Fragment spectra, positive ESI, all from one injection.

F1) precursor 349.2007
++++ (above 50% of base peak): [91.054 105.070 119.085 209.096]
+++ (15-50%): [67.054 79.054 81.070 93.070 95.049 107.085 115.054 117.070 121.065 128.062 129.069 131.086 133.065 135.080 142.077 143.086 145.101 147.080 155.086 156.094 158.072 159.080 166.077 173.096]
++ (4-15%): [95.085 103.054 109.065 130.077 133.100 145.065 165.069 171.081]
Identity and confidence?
C20H29O5+; most likely C20H28O5 as [M+H]+. No structure assigned. Estimated probability 0.98.
Peaks: 173.096: C12H13O+; 171.081: C12H11O+; 166.077: C13H10+•; 159.080: C11H11O+; 158.072: C11H10O+•; 156.094: C12H12+•; 155.086: C12H11+; 147.080: C10H11O+; 145.101: C11H13+; 145.065: C10H9O+; 143.086: C11H11+; 142.077: C11H10+•; 135.080: C9H11O+; 133.100: C10H13+; 133.065: C9H9O+; 131.086: C10H11+; 129.069: C10H9+; 128.062: C10H8+•; 121.065: C8H9O+; 119.085: C9H11+; 117.070: C9H9+; 115.054: C9H7+; 109.065: C7H9O+; 107.085: C8H11+; 105.070: C8H9+; 103.054: C8H7+; 95.085: C7H11+; 95.049: C6H7O+; 93.070: C7H9+; 91.054: C7H7+; 81.070: C6H9+; 79.054: C6H7+; 67.054: C5H7+

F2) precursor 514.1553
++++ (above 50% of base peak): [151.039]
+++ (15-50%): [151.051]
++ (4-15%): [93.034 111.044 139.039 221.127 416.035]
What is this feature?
C22H28NO13+; most likely C22H24O13 as [M+NH4]+. No structure assigned. Class: Tannins. Estimated probability 0.96.
Candidates for C22H24O13 [M+NH4]+, with the chance of each: COc1cc(C(=O)Oc2cc(OC3OC(CO)C(O)C(O)C3O)cc(O)c2CC(=O)O)ccc1O: 12%; not listed: 88%
Peaks: 151.039: C8H7O3+; 139.039: C7H7O3+; 111.044: C6H7O2+; 93.034: C6H5O+

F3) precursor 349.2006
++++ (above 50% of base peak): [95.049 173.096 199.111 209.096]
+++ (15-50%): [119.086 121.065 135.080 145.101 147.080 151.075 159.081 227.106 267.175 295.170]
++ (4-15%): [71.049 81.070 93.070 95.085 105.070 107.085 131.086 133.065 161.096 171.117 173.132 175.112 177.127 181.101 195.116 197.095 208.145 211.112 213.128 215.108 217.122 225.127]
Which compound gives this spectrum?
C20H29O5+; most likely C20H28O5 as [M+H]+. No structure assigned. Estimated probability 0.90.
Peaks: 295.170: C20H23O2+ (loss of 3 H2O); 217.122: C14H17O2+; 213.128: C15H17O+; 199.111: C14H15O+; 181.101: C14H13+; 177.127: C12H17O+; 175.112: C12H15O+; 173.132: C13H17+; 173.096: C12H13O+; 171.117: C13H15+; 161.096: C11H13O+; 159.081: C11H11O+; 151.075: C9H11O2+; 147.080: C10H11O+; 145.101: C11H13+; 135.080: C9H11O+; 133.065: C9H9O+; 131.086: C10H11+; 121.065: C8H9O+; 119.086: C9H11+; 107.085: C8H11+; 105.070: C8H9+; 95.085: C7H11+; 95.049: C6H7O+; 93.070: C7H9+; 81.070: C6H9+; 71.049: C4H7O+

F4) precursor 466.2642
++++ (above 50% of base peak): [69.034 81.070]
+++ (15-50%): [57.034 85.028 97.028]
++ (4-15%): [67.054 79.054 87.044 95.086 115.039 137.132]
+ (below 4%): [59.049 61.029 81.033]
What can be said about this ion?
C21H40NO10+; most likely C21H36O10 as [M+NH4]+. No structure assigned. Class: Prenol lipids. Estimated probability 0.98.
Candidates for C21H36O10 [M+NH4]+, with the chance of each: CC1(C)C2CCC1(C)C(OC1OC(COC3OCC(O)(CO)C3O)C(O)C(O)C1O)C2: 35%; Acuminoside, CC(C)=CCCC(C)=CCOC1OC(COC2OCC(O)(CO)C2O)C(O)C(O)C1O: 7%; CC1(C)C2CCC(COC3OC(COC4OCC(O)(CO)C4O)C(O)C(O)C3O)C1C2: 4%; CC1=CCC(CCOC2OC(COC3OCC(O)(CO)C3O)C(O)C(O)C2O)C1(C)C: 3%; not listed: 51%
Peaks: 137.132: C10H17+; 115.039: C5H7O3+; 97.028: C5H5O2+; 95.086: C7H11+; 87.044: C4H7O2+; 85.028: C4H5O2+; 81.070: C6H9+; 79.054: C6H7+; 69.034: C4H5O+; 67.054: C5H7+; 57.034: C3H5O+

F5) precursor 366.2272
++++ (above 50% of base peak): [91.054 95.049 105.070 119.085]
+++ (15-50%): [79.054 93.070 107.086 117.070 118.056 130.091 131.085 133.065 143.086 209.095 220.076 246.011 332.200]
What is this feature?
The ion is C20H32NO5+. Estimated probability 0.96.
Peaks: 143.086: C11H11+; 133.065: C9H9O+; 131.085: C10H11+; 119.085: C9H11+; 117.070: C9H9+; 107.086: C8H11+; 105.070: C8H9+; 95.049: C6H7O+; 93.070: C7H9+; 91.054: C7H7+; 79.054: C6H7+

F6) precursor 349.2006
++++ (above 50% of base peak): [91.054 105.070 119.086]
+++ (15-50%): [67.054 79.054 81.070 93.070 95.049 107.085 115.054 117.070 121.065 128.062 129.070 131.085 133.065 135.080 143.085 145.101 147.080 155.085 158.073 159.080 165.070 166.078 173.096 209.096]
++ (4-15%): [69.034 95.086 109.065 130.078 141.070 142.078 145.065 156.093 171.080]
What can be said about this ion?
C20H29O5+; most likely C20H28O5 as [M+H]+. No structure assigned. Estimated probability 0.98.
Peaks: 173.096: C12H13O+; 171.080: C12H11O+; 166.078: C13H10+•; 165.070: C13H9+; 159.080: C11H11O+; 158.073: C11H10O+•; 156.093: C12H12+•; 155.085: C12H11+; 147.080: C10H11O+; 145.101: C11H13+; 145.065: C10H9O+; 143.085: C11H11+; 142.078: C11H10+•; 141.070: C11H9+; 135.080: C9H11O+; 133.065: C9H9O+; 131.085: C10H11+; 130.078: C10H10+•; 129.070: C10H9+; 128.062: C10H8+•; 121.065: C8H9O+; 119.086: C9H11+; 117.070: C9H9+; 115.054: C9H7+; 109.065: C7H9O+; 107.085: C8H11+; 105.070: C8H9+; 95.086: C7H11+; 95.049: C6H7O+; 93.070: C7H9+; 91.054: C7H7+; 81.070: C6H9+; 79.054: C6H7+; 69.034: C4H5O+; 67.054: C5H7+

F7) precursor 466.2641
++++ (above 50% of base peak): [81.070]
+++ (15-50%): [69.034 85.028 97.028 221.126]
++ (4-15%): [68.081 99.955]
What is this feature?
C21H40NO10+; most likely C21H36O10 as [M+NH4]+. No structure assigned. Class: Prenol lipids. Estimated probability 0.94.
Candidates for C21H36O10 [M+NH4]+, with the chance of each: CC1(C)C2CCC1(C)C(OC1OC(COC3OCC(O)(CO)C3O)C(O)C(O)C1O)C2: 35%; Acuminoside, CC(C)=CCCC(C)=CCOC1OC(COC2OCC(O)(CO)C2O)C(O)C(O)C1O: 7%; CC1(C)C2CCC(COC3OC(COC4OCC(O)(CO)C4O)C(O)C(O)C3O)C1C2: 4%; CC1=CCC(CCOC2OC(COC3OCC(O)(CO)C3O)C(O)C(O)C2O)C1(C)C: 3%; not listed: 51%
Peaks: 97.028: C5H5O2+; 85.028: C4H5O2+; 81.070: C6H9+; 69.034: C4H5O+

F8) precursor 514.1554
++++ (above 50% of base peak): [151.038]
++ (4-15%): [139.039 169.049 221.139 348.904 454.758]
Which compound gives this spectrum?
C22H28NO13+; most likely C22H24O13 as [M+NH4]+. No structure assigned. Estimated probability 0.95.
Candidates for C22H24O13 [M+NH4]+, with the chance of each: COc1cc(C(=O)Oc2cc(OC3OC(CO)C(O)C(O)C3O)cc(O)c2CC(=O)O)ccc1O: 12%; not listed: 88%
Peaks: 221.139: C10H21O5+; 169.049: C8H9O4+; 151.038: C8H7O3+; 139.039: C7H7O3+

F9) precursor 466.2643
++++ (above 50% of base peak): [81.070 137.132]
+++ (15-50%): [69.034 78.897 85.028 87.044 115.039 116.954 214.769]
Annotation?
C21H40NO10+; most likely C21H36O10 as [M+NH4]+. No structure assigned. Class: Prenol lipids. Estimated probability 0.94.
Candidates for C21H36O10 [M+NH4]+, with the chance of each: CC1(C)C2CCC1(C)C(OC1OC(COC3OCC(O)(CO)C3O)C(O)C(O)C1O)C2: 35%; Acuminoside, CC(C)=CCCC(C)=CCOC1OC(COC2OCC(O)(CO)C2O)C(O)C(O)C1O: 7%; CC1(C)C2CCC(COC3OC(COC4OCC(O)(CO)C4O)C(O)C(O)C3O)C1C2: 4%; CC1=CCC(CCOC2OC(COC3OCC(O)(CO)C3O)C(O)C(O)C2O)C1(C)C: 3%; not listed: 51%
Peaks: 137.132: C10H17+; 115.039: C5H7O3+; 87.044: C4H7O2+; 85.028: C4H5O2+; 81.070: C6H9+; 69.034: C4H5O+

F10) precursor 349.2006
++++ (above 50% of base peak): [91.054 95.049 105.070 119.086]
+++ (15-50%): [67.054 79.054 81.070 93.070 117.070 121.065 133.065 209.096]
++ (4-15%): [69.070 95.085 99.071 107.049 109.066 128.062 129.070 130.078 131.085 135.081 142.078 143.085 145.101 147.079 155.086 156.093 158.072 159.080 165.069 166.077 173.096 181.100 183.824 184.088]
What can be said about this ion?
C20H29O5+; most likely C20H28O5 as [M+H]+. No structure assigned. Estimated probability 0.97.
Peaks: 184.088: C13H12O+•; 173.096: C12H13O+; 166.077: C13H10+•; 165.069: C13H9+; 159.080: C11H11O+; 158.072: C11H10O+•; 155.086: C12H11+; 145.101: C11H13+; 143.085: C11H11+; 135.081: C9H11O+; 133.065: C9H9O+; 131.085: C10H11+; 129.070: C10H9+; 121.065: C8H9O+; 119.086: C9H11+; 117.070: C9H9+; 109.066: C7H9O+; 107.049: C7H7O+; 105.070: C8H9+; 95.085: C7H11+; 95.049: C6H7O+; 93.070: C7H9+; 91.054: C7H7+; 81.070: C6H9+; 79.054: C6H7+; 69.070: C5H9+; 67.054: C5H7+

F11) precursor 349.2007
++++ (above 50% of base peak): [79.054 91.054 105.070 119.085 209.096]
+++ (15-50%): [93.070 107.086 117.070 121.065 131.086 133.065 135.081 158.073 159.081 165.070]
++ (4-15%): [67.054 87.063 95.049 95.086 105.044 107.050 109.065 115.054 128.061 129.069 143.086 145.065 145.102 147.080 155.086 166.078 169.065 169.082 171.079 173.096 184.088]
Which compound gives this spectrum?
C20H29O5+; most likely C20H28O5 as [M+H]+. No structure assigned. Estimated probability 0.97.
Peaks: 184.088: C13H12O+•; 173.096: C12H13O+; 169.065: C12H9O+; 166.078: C13H10+•; 165.070: C13H9+; 159.081: C11H11O+; 158.073: C11H10O+•; 155.086: C12H11+; 147.080: C10H11O+; 145.102: C11H13+; 145.065: C10H9O+; 143.086: C11H11+; 135.081: C9H11O+; 133.065: C9H9O+; 131.086: C10H11+; 129.069: C10H9+; 128.061: C10H8+•; 121.065: C8H9O+; 119.085: C9H11+; 117.070: C9H9+; 115.054: C9H7+; 109.065: C7H9O+; 107.086: C8H11+; 107.050: C7H7O+; 105.070: C8H9+; 95.086: C7H11+; 95.049: C6H7O+; 93.070: C7H9+; 91.054: C7H7+; 79.054: C6H7+; 67.054: C5H7+

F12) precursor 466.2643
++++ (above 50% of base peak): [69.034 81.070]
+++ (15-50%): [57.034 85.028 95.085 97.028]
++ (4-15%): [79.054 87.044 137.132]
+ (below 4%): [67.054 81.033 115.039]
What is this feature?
C21H40NO10+; most likely C21H36O10 as [M+NH4]+. No structure assigned. Class: Prenol lipids. Estimated probability 0.97.
Candidates for C21H36O10 [M+NH4]+, with the chance of each: CC1(C)C2CCC1(C)C(OC1OC(COC3OCC(O)(CO)C3O)C(O)C(O)C1O)C2: 35%; Acuminoside, CC(C)=CCCC(C)=CCOC1OC(COC2OCC(O)(CO)C2O)C(O)C(O)C1O: 7%; CC1(C)C2CCC(COC3OC(COC4OCC(O)(CO)C4O)C(O)C(O)C3O)C1C2: 4%; CC1=CCC(CCOC2OC(COC3OCC(O)(CO)C3O)C(O)C(O)C2O)C1(C)C: 3%; not listed: 51%
Peaks: 137.132: C10H17+; 97.028: C5H5O2+; 95.085: C7H11+; 87.044: C4H7O2+; 85.028: C4H5O2+; 81.070: C6H9+; 79.054: C6H7+; 69.034: C4H5O+; 57.034: C3H5O+

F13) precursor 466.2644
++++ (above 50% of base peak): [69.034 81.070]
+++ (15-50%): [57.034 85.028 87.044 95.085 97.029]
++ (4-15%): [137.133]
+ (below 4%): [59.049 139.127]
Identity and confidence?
C21H40NO10+; most likely C21H36O10 as [M+NH4]+. No structure assigned. Class: Prenol lipids. Estimated probability 0.98.
Candidates for C21H36O10 [M+NH4]+, with the chance of each: CC1(C)C2CCC1(C)C(OC1OC(COC3OCC(O)(CO)C3O)C(O)C(O)C1O)C2: 35%; Acuminoside, CC(C)=CCCC(C)=CCOC1OC(COC2OCC(O)(CO)C2O)C(O)C(O)C1O: 7%; CC1(C)C2CCC(COC3OC(COC4OCC(O)(CO)C4O)C(O)C(O)C3O)C1C2: 4%; CC1=CCC(CCOC2OC(COC3OCC(O)(CO)C3O)C(O)C(O)C2O)C1(C)C: 3%; not listed: 51%
Peaks: 137.133: C10H17+; 97.029: C5H5O2+; 95.085: C7H11+; 87.044: C4H7O2+; 85.028: C4H5O2+; 81.070: C6H9+; 69.034: C4H5O+; 57.034: C3H5O+

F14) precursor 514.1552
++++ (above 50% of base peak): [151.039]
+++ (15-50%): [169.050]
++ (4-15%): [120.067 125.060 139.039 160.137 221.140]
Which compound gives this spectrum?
C22H28NO13+; most likely C22H24O13 as [M+NH4]+. No structure assigned. Class: Tannins. Estimated probability 0.97.
Candidates for C22H24O13 [M+NH4]+, with the chance of each: COc1cc(C(=O)Oc2cc(OC3OC(CO)C(O)C(O)C3O)cc(O)c2CC(=O)O)ccc1O: 12%; not listed: 88%
Peaks: 169.050: C8H9O4+; 151.039: C8H7O3+; 139.039: C7H7O3+; 125.060: C7H9O2+

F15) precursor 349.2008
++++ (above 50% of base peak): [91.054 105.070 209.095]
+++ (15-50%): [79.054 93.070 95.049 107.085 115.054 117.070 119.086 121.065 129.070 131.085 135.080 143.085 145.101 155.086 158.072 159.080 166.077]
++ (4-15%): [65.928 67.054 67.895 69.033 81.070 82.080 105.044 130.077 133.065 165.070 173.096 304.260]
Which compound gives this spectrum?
C20H29O5+; most likely C20H28O5 as [M+H]+. No structure assigned. Estimated probability 0.95.
Peaks: 173.096: C12H13O+; 166.077: C13H10+•; 165.070: C13H9+; 159.080: C11H11O+; 158.072: C11H10O+•; 155.086: C12H11+; 145.101: C11H13+; 143.085: C11H11+; 135.080: C9H11O+; 133.065: C9H9O+; 131.085: C10H11+; 130.077: C10H10+•; 129.070: C10H9+; 121.065: C8H9O+; 119.086: C9H11+; 117.070: C9H9+; 115.054: C9H7+; 107.085: C8H11+; 105.070: C8H9+; 95.049: C6H7O+; 93.070: C7H9+; 91.054: C7H7+; 81.070: C6H9+; 79.054: C6H7+; 69.033: C4H5O+; 67.054: C5H7+

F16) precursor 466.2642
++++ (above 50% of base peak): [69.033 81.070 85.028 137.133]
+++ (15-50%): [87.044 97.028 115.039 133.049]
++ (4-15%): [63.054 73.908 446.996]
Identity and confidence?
C21H40NO10+; most likely C21H36O10 as [M+NH4]+. No structure assigned. Estimated probability 0.96.
Candidates for C21H36O10 [M+NH4]+, with the chance of each: CC1(C)C2CCC1(C)C(OC1OC(COC3OCC(O)(CO)C3O)C(O)C(O)C1O)C2: 35%; Acuminoside, CC(C)=CCCC(C)=CCOC1OC(COC2OCC(O)(CO)C2O)C(O)C(O)C1O: 7%; CC1(C)C2CCC(COC3OC(COC4OCC(O)(CO)C4O)C(O)C(O)C3O)C1C2: 4%; CC1=CCC(CCOC2OC(COC3OCC(O)(CO)C3O)C(O)C(O)C2O)C1(C)C: 3%; not listed: 51%
Peaks: 137.133: C10H17+; 133.049: C5H9O4+; 115.039: C5H7O3+; 97.028: C5H5O2+; 87.044: C4H7O2+; 85.028: C4H5O2+; 81.070: C6H9+; 69.033: C4H5O+

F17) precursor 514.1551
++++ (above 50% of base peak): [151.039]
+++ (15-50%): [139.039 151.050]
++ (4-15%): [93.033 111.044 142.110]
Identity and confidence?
C22H28NO13+; most likely C22H24O13 as [M+NH4]+. No structure assigned. Estimated probability 0.97.
Candidates for C22H24O13 [M+NH4]+, with the chance of each: COc1cc(C(=O)Oc2cc(OC3OC(CO)C(O)C(O)C3O)cc(O)c2CC(=O)O)ccc1O: 13%; not listed: 87%
Peaks: 151.039: C8H7O3+; 139.039: C7H7O3+; 111.044: C6H7O2+; 93.033: C6H5O+

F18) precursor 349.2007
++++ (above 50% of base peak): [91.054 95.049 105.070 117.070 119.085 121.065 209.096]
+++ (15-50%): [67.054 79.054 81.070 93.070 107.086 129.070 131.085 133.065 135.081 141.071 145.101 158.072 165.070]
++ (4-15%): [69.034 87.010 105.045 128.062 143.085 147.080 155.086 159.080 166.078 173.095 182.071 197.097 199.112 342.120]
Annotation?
C20H29O5+; most likely C20H28O5 as [M+H]+. No structure assigned. Estimated probability 0.96.
Peaks: 199.112: C14H15O+; 173.095: C12H13O+; 166.078: C13H10+•; 165.070: C13H9+; 159.080: C11H11O+; 158.072: C11H10O+•; 155.086: C12H11+; 147.080: C10H11O+; 145.101: C11H13+; 143.085: C11H11+; 141.071: C11H9+; 135.081: C9H11O+; 133.065: C9H9O+; 131.085: C10H11+; 129.070: C10H9+; 121.065: C8H9O+; 119.085: C9H11+; 117.070: C9H9+; 107.086: C8H11+; 105.070: C8H9+; 95.049: C6H7O+; 93.070: C7H9+; 91.054: C7H7+; 81.070: C6H9+; 79.054: C6H7+; 69.034: C4H5O+; 67.054: C5H7+
